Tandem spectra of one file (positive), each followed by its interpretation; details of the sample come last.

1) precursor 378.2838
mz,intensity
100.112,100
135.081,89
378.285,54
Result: Formula C23H39NOS ([M+H]+), rings plus double bonds: 5. No structure assigned. It comes off at 11.2 min.
Peak formulas, by exact mass: 100.112 C6H14N+; 135.081 C9H11O+; 378.285 precursor

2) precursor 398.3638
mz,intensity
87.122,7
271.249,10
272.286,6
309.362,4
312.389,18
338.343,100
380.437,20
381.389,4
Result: Ion formula C24H48NO3+; adduct and structure open. Confidence 0.92. It comes off at 11.8 min.
Peak formulas, by exact mass: 338.343 C22H44NO+

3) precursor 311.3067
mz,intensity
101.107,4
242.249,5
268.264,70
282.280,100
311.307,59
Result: Likely formula C19H38N2O ([M+H]+, ion C19H39N2O+). Confidence 0.85. It comes off at 8.8 min.
Peak formulas, by exact mass: 242.249 C15H32NO+; 268.264 C17H34NO+; 282.280 C18H36NO+; 311.307 precursor

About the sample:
Organism: Homo sapiens
Acquired on: LTQ Orbitrap Velos
Sample: material: cells; treatment: viral protein orf9b plasmid; strain: HEK293T; time: 48 h
Study: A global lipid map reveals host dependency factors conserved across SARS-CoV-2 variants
